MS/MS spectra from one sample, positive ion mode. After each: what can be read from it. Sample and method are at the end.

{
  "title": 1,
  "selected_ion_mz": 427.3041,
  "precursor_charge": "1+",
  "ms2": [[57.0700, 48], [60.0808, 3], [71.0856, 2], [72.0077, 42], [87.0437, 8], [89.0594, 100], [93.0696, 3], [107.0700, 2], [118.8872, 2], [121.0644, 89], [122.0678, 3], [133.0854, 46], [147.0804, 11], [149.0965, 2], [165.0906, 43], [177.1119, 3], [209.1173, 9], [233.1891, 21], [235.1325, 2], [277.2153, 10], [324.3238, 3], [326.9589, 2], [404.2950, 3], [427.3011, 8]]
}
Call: Ion C24H43O6+, likely [M+H]+ of C24H42O6; structure open. Class: Benzene and substituted derivatives. It comes off at 1166 s.
Peak assignments: m/z 57.0700 C4H9+; m/z 87.0437 C4H7O2+; m/z 121.0644 C8H9O+; m/z 147.0804 C10H11O+; m/z 165.0906 C10H13O2+; m/z 209.1173 C12H17O3+; m/z 233.1891 C16H25O+; m/z 277.2153 C18H29O2+; m/z 427.3011 C24H43O6+ (precursor)
Structure candidates for C24H42O6 [M+H]+, most likely first: CC(C)(C)CC(C)(C)c1ccc(OCCOCCOCCOCCOCCO)cc1: 51%; not listed: 49%

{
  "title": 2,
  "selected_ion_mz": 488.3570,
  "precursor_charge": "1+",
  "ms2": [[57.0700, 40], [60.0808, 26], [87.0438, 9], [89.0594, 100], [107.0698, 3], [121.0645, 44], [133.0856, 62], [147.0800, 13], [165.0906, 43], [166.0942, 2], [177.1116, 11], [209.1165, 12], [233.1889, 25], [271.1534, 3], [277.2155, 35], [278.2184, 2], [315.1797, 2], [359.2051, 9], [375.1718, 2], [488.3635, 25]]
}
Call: Ion formula C26H50NO7+; adduct and structure open. Class: Benzene and substituted derivatives. It comes off at 1154 s.
Peak assignments: m/z 57.0700 C4H9+; m/z 87.0438 C4H7O2+; m/z 121.0645 C8H9O+; m/z 147.0800 C10H11O+; m/z 165.0906 C10H13O2+; m/z 209.1165 C12H17O3+; m/z 233.1889 C16H25O+; m/z 359.2051 C18H31O7+

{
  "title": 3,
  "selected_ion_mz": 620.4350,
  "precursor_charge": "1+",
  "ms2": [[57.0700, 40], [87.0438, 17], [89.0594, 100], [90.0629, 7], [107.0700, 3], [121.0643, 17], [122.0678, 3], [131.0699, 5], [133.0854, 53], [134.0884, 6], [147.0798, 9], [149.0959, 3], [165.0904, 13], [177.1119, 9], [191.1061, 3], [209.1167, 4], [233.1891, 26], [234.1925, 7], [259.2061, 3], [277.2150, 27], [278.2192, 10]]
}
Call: Level 3: related to the [M+NH4]+ ion of Nonoxynol-9, CCCCCCCCCc1ccc(OCCOCCOCCOCCOCCOCCOCCOCCOCCO)cc1, with -CH2 (-14.0157 Da). (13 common, 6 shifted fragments) Ion C32H62NO10+, neutral C32H58O10. Most simply one CH2 fewer (demethylated form or lower homolog), position undetermined. Treat the relationship as a lead only. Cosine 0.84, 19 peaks. It comes off at 1161 s.
Peak assignments: m/z 57.0700 C4H9+; m/z 87.0438 C4H7O2+; m/z 89.0594 C4H9O2+; m/z 107.0700 C4H11O3+; m/z 121.0643 C8H9O+; m/z 131.0699 C6H11O3+; m/z 133.0854 C6H13O3+; m/z 147.0798 C10H11O+; m/z 149.0959 C10H13O+; m/z 165.0904 C10H13O2+; m/z 177.1119 C8H17O4+; m/z 191.1061 C12H15O2+; m/z 209.1167 C12H17O3+; m/z 233.1891 C16H25O+; m/z 277.2150 C18H29O2+

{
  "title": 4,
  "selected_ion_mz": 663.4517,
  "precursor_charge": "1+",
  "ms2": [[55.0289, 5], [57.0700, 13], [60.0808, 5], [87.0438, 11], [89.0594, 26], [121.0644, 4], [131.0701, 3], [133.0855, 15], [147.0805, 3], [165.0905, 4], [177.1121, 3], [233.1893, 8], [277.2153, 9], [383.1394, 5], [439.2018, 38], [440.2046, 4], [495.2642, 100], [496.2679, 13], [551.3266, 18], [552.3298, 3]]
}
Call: Ion C42H64O4P+, likely [M+H]+ of C42H63O4P; structure open. It comes off at 1130 s.
Peak assignments: m/z 57.0700 C4H9+; m/z 233.1893 C16H25O+; m/z 383.1394 C22H24O4P+; m/z 439.2018 C26H32O4P+; m/z 495.2642 C30H40O4P+; m/z 551.3266 C34H48O4P+
Structure candidates for C42H63O4P [M+H]+, most likely first: Tris(2,4-di-tert-butylphenyl)phosphate, CC(C)(C)c1ccc(OP(=O)(Oc2ccc(C(C)(C)C)cc2C(C)(C)C)Oc2ccc(C(C)(C)C)cc2C(C)(C)C)c(C(C)(C)C)c1: 30%; tris(3,5-ditert-butylphenyl) phosphate, CC(C)(C)c1cc(OP(=O)(Oc2cc(C(C)(C)C)cc(C(C)(C)C)c2)Oc2cc(C(C)(C)C)cc(C(C)(C)C)c2)cc(C(C)(C)C)c1: 13%; tris(2,5-ditert-butylphenyl) phosphate, CC(C)(C)c1ccc(C(C)(C)C)c(OP(=O)(Oc2cc(C(C)(C)C)ccc2C(C)(C)C)Oc2cc(C(C)(C)C)ccc2C(C)(C)C)c1: 12%; tris(3,4-ditert-butylphenyl) phosphate, CC(C)(C)c1ccc(OP(=O)(Oc2ccc(C(C)(C)C)c(C(C)(C)C)c2)Oc2ccc(C(C)(C)C)c(C(C)(C)C)c2)cc1C(C)(C)C: 6%; tris(2,3-ditert-butylphenyl) phosphate, CC(C)(C)c1cccc(OP(=O)(Oc2cccc(C(C)(C)C)c2C(C)(C)C)Oc2cccc(C(C)(C)C)c2C(C)(C)C)c1C(C)(C)C: 4%; not listed: 35%

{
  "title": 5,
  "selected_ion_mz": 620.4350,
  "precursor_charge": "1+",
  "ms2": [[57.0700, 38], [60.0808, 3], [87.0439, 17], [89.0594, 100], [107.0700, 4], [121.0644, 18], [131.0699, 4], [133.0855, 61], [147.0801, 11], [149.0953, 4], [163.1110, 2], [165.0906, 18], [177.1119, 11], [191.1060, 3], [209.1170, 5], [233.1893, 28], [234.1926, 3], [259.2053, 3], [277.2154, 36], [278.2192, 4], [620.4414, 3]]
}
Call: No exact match. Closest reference: Nonoxynol-9, CCCCCCCCCc1ccc(OCCOCCOCCOCCOCCOCCOCCOCCOCCO)cc1 ([M+NH4]+ 634.4525), shifted by -14.0157 (-CH2). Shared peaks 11, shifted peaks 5. So [M+NH4]+ of C32H58O10. Reads as one CH2 fewer (demethylated form or lower homolog). The link is tentative. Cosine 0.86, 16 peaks. It comes off at 1171 s.
Peak assignments: m/z 57.0700 C4H9+; m/z 87.0439 C4H7O2+; m/z 89.0594 C4H9O2+; m/z 107.0700 C4H11O3+; m/z 121.0644 C8H9O+; m/z 131.0699 C6H11O3+; m/z 133.0855 C6H13O3+; m/z 147.0801 C10H11O+; m/z 149.0953 C10H13O+; m/z 163.1110 C11H15O+; m/z 165.0906 C10H13O2+; m/z 177.1119 C8H17O4+; m/z 191.1060 C12H15O2+; m/z 209.1170 C12H17O3+; m/z 233.1893 C16H25O+; m/z 259.2053 C18H27O+; m/z 277.2154 C18H29O2+; m/z 620.4414 C32H62NO10+ (precursor)

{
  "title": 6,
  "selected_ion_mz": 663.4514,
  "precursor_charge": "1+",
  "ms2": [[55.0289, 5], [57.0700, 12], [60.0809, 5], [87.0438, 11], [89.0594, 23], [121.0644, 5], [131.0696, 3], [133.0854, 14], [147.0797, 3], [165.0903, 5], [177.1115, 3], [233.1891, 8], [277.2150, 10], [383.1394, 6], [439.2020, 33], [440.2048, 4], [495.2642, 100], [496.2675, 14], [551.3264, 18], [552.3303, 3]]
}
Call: Ion C42H64O4P+, likely [M+H]+ of C42H63O4P; structure open. It comes off at 1152 s.
Peak assignments: m/z 57.0700 C4H9+; m/z 121.0644 C8H9O+; m/z 233.1891 C16H25O+; m/z 383.1394 C22H24O4P+; m/z 439.2020 C26H32O4P+; m/z 495.2642 C30H40O4P+; m/z 551.3264 C34H48O4P+
Structure candidates for C42H63O4P [M+H]+, most likely first: Tris(2,4-di-tert-butylphenyl)phosphate, CC(C)(C)c1ccc(OP(=O)(Oc2ccc(C(C)(C)C)cc2C(C)(C)C)Oc2ccc(C(C)(C)C)cc2C(C)(C)C)c(C(C)(C)C)c1: 30%; tris(3,5-ditert-butylphenyl) phosphate, CC(C)(C)c1cc(OP(=O)(Oc2cc(C(C)(C)C)cc(C(C)(C)C)c2)Oc2cc(C(C)(C)C)cc(C(C)(C)C)c2)cc(C(C)(C)C)c1: 16%; tris(2,5-ditert-butylphenyl) phosphate, CC(C)(C)c1ccc(C(C)(C)C)c(OP(=O)(Oc2cc(C(C)(C)C)ccc2C(C)(C)C)Oc2cc(C(C)(C)C)ccc2C(C)(C)C)c1: 7%; tris(3,4-ditert-butylphenyl) phosphate, CC(C)(C)c1ccc(OP(=O)(Oc2ccc(C(C)(C)C)c(C(C)(C)C)c2)Oc2ccc(C(C)(C)C)c(C(C)(C)C)c2)cc1C(C)(C)C: 6%; tris(2,3-ditert-butylphenyl) phosphate, CC(C)(C)c1cccc(OP(=O)(Oc2cccc(C(C)(C)C)c2C(C)(C)C)Oc2cccc(C(C)(C)C)c2C(C)(C)C)c1C(C)(C)C: 4%; not listed: 37%

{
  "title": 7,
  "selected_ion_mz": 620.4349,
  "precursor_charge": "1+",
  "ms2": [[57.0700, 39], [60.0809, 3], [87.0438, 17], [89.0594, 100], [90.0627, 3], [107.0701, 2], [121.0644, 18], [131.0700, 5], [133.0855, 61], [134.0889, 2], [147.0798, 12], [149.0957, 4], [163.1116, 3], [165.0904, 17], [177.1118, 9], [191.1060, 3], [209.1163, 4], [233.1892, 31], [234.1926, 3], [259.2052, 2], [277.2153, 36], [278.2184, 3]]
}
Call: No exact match. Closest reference: Nonoxynol-9, CCCCCCCCCc1ccc(OCCOCCOCCOCCOCCOCCOCCOCCOCCO)cc1 ([M+NH4]+ 634.4525), shifted by -14.0157 (-CH2). 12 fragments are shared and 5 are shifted. So [M+NH4]+ of C32H58O10. Most simply one CH2 fewer (demethylated form or lower homolog), position undetermined. The formula is firmer than the structure. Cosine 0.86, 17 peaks. It comes off at 1151 s.
Peak assignments: m/z 57.0700 C4H9+; m/z 87.0438 C4H7O2+; m/z 89.0594 C4H9O2+; m/z 107.0701 C4H11O3+; m/z 121.0644 C8H9O+; m/z 131.0700 C6H11O3+; m/z 133.0855 C6H13O3+; m/z 147.0798 C10H11O+; m/z 149.0957 C10H13O+; m/z 163.1116 C11H15O+; m/z 165.0904 C10H13O2+; m/z 177.1118 C8H17O4+; m/z 191.1060 C12H15O2+; m/z 209.1163 C12H17O3+; m/z 233.1892 C16H25O+; m/z 259.2052 C18H27O+; m/z 277.2153 C18H29O2+

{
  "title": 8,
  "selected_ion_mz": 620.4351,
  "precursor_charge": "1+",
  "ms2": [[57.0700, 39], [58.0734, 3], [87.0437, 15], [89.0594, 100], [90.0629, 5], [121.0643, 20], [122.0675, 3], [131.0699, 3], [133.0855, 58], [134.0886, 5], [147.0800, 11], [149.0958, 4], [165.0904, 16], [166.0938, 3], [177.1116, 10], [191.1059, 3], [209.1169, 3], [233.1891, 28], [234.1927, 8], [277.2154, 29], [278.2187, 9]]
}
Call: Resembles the [M+NH4]+ spectrum of Nonoxynol-9 (CCCCCCCCCc1ccc(OCCOCCOCCOCCOCCOCCOCCOCCOCCO)cc1, m/z 634.4525); the precursor differs by -CH2. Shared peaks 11, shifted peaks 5. Ion C32H62NO10+, neutral C32H58O10. Suggests one CH2 fewer (demethylated form or lower homolog). The link is tentative. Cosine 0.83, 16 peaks. It comes off at 1138 s.
Peak assignments: m/z 57.0700 C4H9+; m/z 87.0437 C4H7O2+; m/z 89.0594 C4H9O2+; m/z 121.0643 C8H9O+; m/z 131.0699 C6H11O3+; m/z 133.0855 C6H13O3+; m/z 147.0800 C10H11O+; m/z 149.0958 C10H13O+; m/z 165.0904 C10H13O2+; m/z 177.1116 C8H17O4+; m/z 191.1059 C12H15O2+; m/z 209.1169 C12H17O3+; m/z 233.1891 C16H25O+; m/z 277.2154 C18H29O2+

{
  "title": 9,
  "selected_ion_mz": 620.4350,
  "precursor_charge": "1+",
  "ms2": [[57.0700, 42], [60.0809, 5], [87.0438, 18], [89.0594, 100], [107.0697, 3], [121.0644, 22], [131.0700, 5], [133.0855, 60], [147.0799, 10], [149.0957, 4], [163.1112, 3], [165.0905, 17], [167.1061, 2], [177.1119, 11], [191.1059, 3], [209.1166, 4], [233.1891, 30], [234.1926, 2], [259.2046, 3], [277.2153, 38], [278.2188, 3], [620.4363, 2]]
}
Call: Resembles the [M+NH4]+ spectrum of Nonoxynol-9 (CCCCCCCCCc1ccc(OCCOCCOCCOCCOCCOCCOCCOCCOCCO)cc1, m/z 634.4525); the precursor differs by -CH2. 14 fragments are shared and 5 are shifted. That gives C32H58O10 ([M+NH4]+). Most simply one CH2 fewer (demethylated form or lower homolog), position undetermined. The scaffold is a hypothesis. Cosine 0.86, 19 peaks. It comes off at 1161 s.
Peak assignments: m/z 57.0700 C4H9+; m/z 87.0438 C4H7O2+; m/z 89.0594 C4H9O2+; m/z 107.0697 C4H11O3+; m/z 121.0644 C8H9O+; m/z 131.0700 C6H11O3+; m/z 133.0855 C6H13O3+; m/z 147.0799 C10H11O+; m/z 149.0957 C10H13O+; m/z 163.1112 C11H15O+; m/z 165.0905 C10H13O2+; m/z 177.1119 C8H17O4+; m/z 191.1059 C12H15O2+; m/z 209.1166 C12H17O3+; m/z 233.1891 C16H25O+; m/z 259.2046 C18H27O+; m/z 277.2153 C18H29O2+; m/z 620.4363 C32H62NO10+ (precursor)

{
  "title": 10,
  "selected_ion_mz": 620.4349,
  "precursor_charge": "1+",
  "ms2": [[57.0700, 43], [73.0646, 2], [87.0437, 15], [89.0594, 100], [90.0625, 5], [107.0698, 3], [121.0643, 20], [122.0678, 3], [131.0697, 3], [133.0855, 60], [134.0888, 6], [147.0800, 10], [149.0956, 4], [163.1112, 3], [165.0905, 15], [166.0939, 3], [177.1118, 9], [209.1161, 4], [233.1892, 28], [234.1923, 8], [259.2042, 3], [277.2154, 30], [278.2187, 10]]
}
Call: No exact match. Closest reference: Nonoxynol-9, CCCCCCCCCc1ccc(OCCOCCOCCOCCOCCOCCOCCOCCOCCO)cc1 ([M+NH4]+ 634.4525), shifted by -14.0157 (-CH2). 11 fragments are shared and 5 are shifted. Formula C32H58O10, [M+NH4]+. Most simply one CH2 fewer (demethylated form or lower homolog), position undetermined. The scaffold is a hypothesis. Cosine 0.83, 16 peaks. It comes off at 1150 s.
Peak assignments: m/z 57.0700 C4H9+; m/z 87.0437 C4H7O2+; m/z 89.0594 C4H9O2+; m/z 107.0698 C4H11O3+; m/z 121.0643 C8H9O+; m/z 131.0697 C6H11O3+; m/z 133.0855 C6H13O3+; m/z 147.0800 C10H11O+; m/z 149.0956 C10H13O+; m/z 163.1112 C11H15O+; m/z 165.0905 C10H13O2+; m/z 177.1118 C8H17O4+; m/z 209.1161 C12H17O3+; m/z 233.1892 C16H25O+; m/z 259.2042 C18H27O+; m/z 277.2154 C18H29O2+

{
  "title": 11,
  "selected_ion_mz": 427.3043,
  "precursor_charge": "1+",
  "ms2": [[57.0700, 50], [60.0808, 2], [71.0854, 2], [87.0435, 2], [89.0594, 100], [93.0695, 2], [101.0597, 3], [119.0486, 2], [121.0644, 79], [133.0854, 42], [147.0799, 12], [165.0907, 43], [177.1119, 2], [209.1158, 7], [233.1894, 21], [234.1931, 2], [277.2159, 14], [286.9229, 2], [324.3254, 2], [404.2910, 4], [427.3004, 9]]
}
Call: Ion C24H43O6+, likely [M+H]+ of C24H42O6; structure open. It comes off at 1155 s.
Peak assignments: m/z 57.0700 C4H9+; m/z 121.0644 C8H9O+; m/z 147.0799 C10H11O+; m/z 165.0907 C10H13O2+; m/z 209.1158 C12H17O3+; m/z 233.1894 C16H25O+; m/z 277.2159 C18H29O2+; m/z 427.3004 C24H43O6+ (precursor)
Structure candidates for C24H42O6 [M+H]+, most likely first: CC(C)(C)CC(C)(C)c1ccc(OCCOCCOCCOCCOCCO)cc1: 52%; not listed: 48%

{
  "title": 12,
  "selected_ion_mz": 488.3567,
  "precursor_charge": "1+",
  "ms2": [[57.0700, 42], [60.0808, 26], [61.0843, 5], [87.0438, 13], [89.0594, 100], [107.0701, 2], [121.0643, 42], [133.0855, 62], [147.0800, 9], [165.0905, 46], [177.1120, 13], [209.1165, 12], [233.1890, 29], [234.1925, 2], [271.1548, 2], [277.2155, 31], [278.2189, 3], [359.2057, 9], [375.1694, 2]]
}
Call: Ion formula C26H50NO7+; adduct and structure open. Class: Benzene and substituted derivatives. It comes off at 1165 s.
Peak assignments: m/z 57.0700 C4H9+; m/z 87.0438 C4H7O2+; m/z 121.0643 C8H9O+; m/z 147.0800 C10H11O+; m/z 165.0905 C10H13O2+; m/z 209.1165 C12H17O3+; m/z 233.1890 C16H25O+; m/z 359.2057 C18H31O7+

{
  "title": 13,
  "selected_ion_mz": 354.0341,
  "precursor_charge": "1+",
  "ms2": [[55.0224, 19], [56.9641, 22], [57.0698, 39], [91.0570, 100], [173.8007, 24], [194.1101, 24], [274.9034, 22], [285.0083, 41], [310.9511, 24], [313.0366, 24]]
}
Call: Unassigned. It comes off at 1141 s.

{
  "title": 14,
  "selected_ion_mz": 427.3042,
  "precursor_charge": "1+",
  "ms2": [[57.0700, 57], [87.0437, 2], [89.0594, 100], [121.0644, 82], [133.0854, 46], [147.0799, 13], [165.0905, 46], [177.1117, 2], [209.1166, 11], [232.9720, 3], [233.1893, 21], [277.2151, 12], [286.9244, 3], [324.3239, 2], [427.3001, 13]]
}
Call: Ion C24H43O6+, likely [M+H]+ of C24H42O6; structure open. Class: Benzene and substituted derivatives. It comes off at 1134 s.
Peak assignments: m/z 57.0700 C4H9+; m/z 121.0644 C8H9O+; m/z 147.0799 C10H11O+; m/z 165.0905 C10H13O2+; m/z 209.1166 C12H17O3+; m/z 233.1893 C16H25O+; m/z 277.2151 C18H29O2+; m/z 427.3001 C24H43O6+ (precursor)
Structure candidates for C24H42O6 [M+H]+, most likely first: CC(C)(C)CC(C)(C)c1ccc(OCCOCCOCCOCCOCCO)cc1: 52%; not listed: 48%

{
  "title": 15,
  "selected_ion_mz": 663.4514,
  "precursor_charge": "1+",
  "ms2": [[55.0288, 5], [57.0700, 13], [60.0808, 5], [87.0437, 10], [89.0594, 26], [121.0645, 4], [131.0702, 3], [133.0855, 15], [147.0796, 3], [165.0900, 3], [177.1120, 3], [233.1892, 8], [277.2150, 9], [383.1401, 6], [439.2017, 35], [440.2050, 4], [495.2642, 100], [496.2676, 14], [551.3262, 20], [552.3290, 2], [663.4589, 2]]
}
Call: Ion C42H64O4P+, likely [M+H]+ of C42H63O4P; structure open. It comes off at 1162 s.
Peak assignments: m/z 57.0700 C4H9+; m/z 233.1892 C16H25O+; m/z 383.1401 C22H24O4P+; m/z 439.2017 C26H32O4P+; m/z 495.2642 C30H40O4P+; m/z 551.3262 C34H48O4P+; m/z 663.4589 C42H64O4P+ (precursor)
Structure candidates for C42H63O4P [M+H]+, most likely first: Tris(2,4-di-tert-butylphenyl)phosphate, CC(C)(C)c1ccc(OP(=O)(Oc2ccc(C(C)(C)C)cc2C(C)(C)C)Oc2ccc(C(C)(C)C)cc2C(C)(C)C)c(C(C)(C)C)c1: 30%; tris(3,5-ditert-butylphenyl) phosphate, CC(C)(C)c1cc(OP(=O)(Oc2cc(C(C)(C)C)cc(C(C)(C)C)c2)Oc2cc(C(C)(C)C)cc(C(C)(C)C)c2)cc(C(C)(C)C)c1: 15%; tris(2,5-ditert-butylphenyl) phosphate, CC(C)(C)c1ccc(C(C)(C)C)c(OP(=O)(Oc2cc(C(C)(C)C)ccc2C(C)(C)C)Oc2cc(C(C)(C)C)ccc2C(C)(C)C)c1: 10%; tris(3,4-ditert-butylphenyl) phosphate, CC(C)(C)c1ccc(OP(=O)(Oc2ccc(C(C)(C)C)c(C(C)(C)C)c2)Oc2ccc(C(C)(C)C)c(C(C)(C)C)c2)cc1C(C)(C)C: 5%; tris(2,3-ditert-butylphenyl) phosphate, CC(C)(C)c1cccc(OP(=O)(Oc2cccc(C(C)(C)C)c2C(C)(C)C)Oc2cccc(C(C)(C)C)c2C(C)(C)C)c1C(C)(C)C: 4%; not listed: 36%

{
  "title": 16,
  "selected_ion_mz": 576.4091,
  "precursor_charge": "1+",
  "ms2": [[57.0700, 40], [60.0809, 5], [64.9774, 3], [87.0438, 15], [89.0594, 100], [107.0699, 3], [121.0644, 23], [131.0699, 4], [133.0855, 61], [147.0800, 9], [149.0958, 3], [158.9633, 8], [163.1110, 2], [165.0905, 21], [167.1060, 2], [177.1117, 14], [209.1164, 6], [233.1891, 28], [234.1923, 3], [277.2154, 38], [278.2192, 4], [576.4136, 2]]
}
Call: Ion formula C30H58NO9+; adduct and structure open. It comes off at 1163 s.
Peak assignments: m/z 57.0700 C4H9+; m/z 87.0438 C4H7O2+; m/z 89.0594 C4H9O2+; m/z 121.0644 C8H9O+; m/z 133.0855 C6H13O3+; m/z 147.0800 C10H11O+; m/z 165.0905 C10H13O2+; m/z 177.1117 C8H17O4+; m/z 209.1164 C12H17O3+; m/z 233.1891 C16H25O+; m/z 277.2154 C18H29O2+; m/z 576.4136 C30H58NO9+ (precursor)

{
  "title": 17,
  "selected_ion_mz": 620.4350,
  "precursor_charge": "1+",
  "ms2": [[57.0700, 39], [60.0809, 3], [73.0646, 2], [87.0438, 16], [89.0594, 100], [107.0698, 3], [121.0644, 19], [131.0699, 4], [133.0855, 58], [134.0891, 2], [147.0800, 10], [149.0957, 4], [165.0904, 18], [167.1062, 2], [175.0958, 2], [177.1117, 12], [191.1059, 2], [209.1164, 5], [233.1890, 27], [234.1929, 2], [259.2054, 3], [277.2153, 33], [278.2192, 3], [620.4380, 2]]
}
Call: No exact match. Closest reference: Nonoxynol-9, CCCCCCCCCc1ccc(OCCOCCOCCOCCOCCOCCOCCOCCOCCO)cc1 ([M+NH4]+ 634.4525), shifted by -14.0157 (-CH2). 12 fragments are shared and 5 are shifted. Likely C32H58O10, observed as [M+NH4]+. Probably one CH2 fewer (demethylated form or lower homolog); the site is not known. Treat the relationship as a lead only. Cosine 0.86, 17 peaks. It comes off at 1140 s.
Peak assignments: m/z 57.0700 C4H9+; m/z 87.0438 C4H7O2+; m/z 89.0594 C4H9O2+; m/z 107.0698 C4H11O3+; m/z 121.0644 C8H9O+; m/z 131.0699 C6H11O3+; m/z 133.0855 C6H13O3+; m/z 147.0800 C10H11O+; m/z 149.0957 C10H13O+; m/z 165.0904 C10H13O2+; m/z 175.0958 C8H15O4+; m/z 177.1117 C8H17O4+; m/z 191.1059 C12H15O2+; m/z 209.1164 C12H17O3+; m/z 233.1890 C16H25O+; m/z 259.2054 C18H27O+; m/z 277.2153 C18H29O2+; m/z 620.4380 C32H62NO10+ (precursor)

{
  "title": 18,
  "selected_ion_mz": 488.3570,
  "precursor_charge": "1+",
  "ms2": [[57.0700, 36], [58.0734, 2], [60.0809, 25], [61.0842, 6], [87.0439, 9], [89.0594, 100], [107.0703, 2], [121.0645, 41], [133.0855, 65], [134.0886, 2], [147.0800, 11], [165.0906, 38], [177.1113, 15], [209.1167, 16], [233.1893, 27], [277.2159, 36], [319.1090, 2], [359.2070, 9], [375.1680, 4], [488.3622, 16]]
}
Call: Ion formula C26H50NO7+; adduct and structure open. Class: Benzene and substituted derivatives. It comes off at 1132 s.
Peak assignments: m/z 57.0700 C4H9+; m/z 87.0439 C4H7O2+; m/z 121.0645 C8H9O+; m/z 147.0800 C10H11O+; m/z 165.0906 C10H13O2+; m/z 209.1167 C12H17O3+; m/z 233.1893 C16H25O+; m/z 488.3622 C26H50NO7+ (precursor)

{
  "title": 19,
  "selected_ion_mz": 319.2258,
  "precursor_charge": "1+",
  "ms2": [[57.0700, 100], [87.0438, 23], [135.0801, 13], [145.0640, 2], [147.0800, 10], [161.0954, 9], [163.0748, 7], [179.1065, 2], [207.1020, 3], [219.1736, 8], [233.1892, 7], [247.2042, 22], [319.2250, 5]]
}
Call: Ion formula C20H31O3+; adduct and structure open. Class: Benzene and substituted derivatives. It comes off at 1170 s.
Peak assignments: m/z 57.0700 C4H9+; m/z 87.0438 C4H7O2+; m/z 135.0801 C9H11O+; m/z 147.0800 C10H11O+; m/z 161.0954 C11H13O+; m/z 163.0748 C10H11O2+; m/z 219.1736 C15H23O+; m/z 233.1892 C16H25O+ (C4H6O2 lost); m/z 247.2042 C17H27O+ (C3H4O2 lost); m/z 319.2250 C20H31O3+ (precursor)

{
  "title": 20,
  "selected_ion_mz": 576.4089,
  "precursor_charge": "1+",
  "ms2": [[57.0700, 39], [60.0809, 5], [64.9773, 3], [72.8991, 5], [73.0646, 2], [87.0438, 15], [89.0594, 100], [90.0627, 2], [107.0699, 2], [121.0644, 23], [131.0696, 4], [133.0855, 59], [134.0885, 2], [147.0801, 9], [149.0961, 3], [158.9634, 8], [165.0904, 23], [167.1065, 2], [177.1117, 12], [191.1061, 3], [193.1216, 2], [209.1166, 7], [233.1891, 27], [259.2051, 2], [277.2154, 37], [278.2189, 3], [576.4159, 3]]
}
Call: Ion formula C30H58NO9+; adduct and structure open. It comes off at 1142 s.
Peak assignments: m/z 57.0700 C4H9+; m/z 87.0438 C4H7O2+; m/z 89.0594 C4H9O2+; m/z 121.0644 C8H9O+; m/z 131.0696 C6H11O3+; m/z 133.0855 C6H13O3+; m/z 147.0801 C10H11O+; m/z 165.0904 C10H13O2+; m/z 177.1117 C8H17O4+; m/z 209.1166 C12H17O3+; m/z 233.1891 C16H25O+; m/z 277.2154 C18H29O2+

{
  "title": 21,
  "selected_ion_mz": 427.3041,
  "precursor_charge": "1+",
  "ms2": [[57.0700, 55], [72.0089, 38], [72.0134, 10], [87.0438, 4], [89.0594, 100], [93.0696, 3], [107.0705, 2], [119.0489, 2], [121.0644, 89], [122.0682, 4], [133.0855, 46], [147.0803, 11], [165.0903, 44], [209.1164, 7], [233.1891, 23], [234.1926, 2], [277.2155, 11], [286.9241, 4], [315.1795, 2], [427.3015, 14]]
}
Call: Ion C24H43O6+, likely [M+H]+ of C24H42O6; structure open. It comes off at 1144 s.
Peak assignments: m/z 57.0700 C4H9+; m/z 121.0644 C8H9O+; m/z 147.0803 C10H11O+; m/z 165.0903 C10H13O2+; m/z 209.1164 C12H17O3+; m/z 233.1891 C16H25O+; m/z 277.2155 C18H29O2+; m/z 427.3015 C24H43O6+ (precursor)
Structure candidates for C24H42O6 [M+H]+, most likely first: CC(C)(C)CC(C)(C)c1ccc(OCCOCCOCCOCCOCCO)cc1: 52%; not listed: 48%

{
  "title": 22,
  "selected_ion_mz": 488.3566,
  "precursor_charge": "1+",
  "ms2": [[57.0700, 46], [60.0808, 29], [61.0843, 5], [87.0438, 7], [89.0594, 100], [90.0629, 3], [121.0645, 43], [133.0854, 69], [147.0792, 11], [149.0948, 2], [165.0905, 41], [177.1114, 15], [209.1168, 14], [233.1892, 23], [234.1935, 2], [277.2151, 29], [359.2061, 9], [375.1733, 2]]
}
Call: Ion formula C26H50NO7+; adduct and structure open. Class: Benzene and substituted derivatives. It comes off at 1143 s.
Peak assignments: m/z 57.0700 C4H9+; m/z 87.0438 C4H7O2+; m/z 121.0645 C8H9O+; m/z 147.0792 C10H11O+; m/z 165.0905 C10H13O2+; m/z 209.1168 C12H17O3+; m/z 233.1892 C16H25O+; m/z 359.2061 C18H31O7+

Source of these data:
Source: Staphylococcus aureus
MS platform: Q Exactive Plus
Strain: SA113
Extract: trypsin digest in MeOH/H2O 1:1
Material: purified lipoprotein Lpl1 tryptic digest
Dataset: Staphylococcus aureus lipopeptides
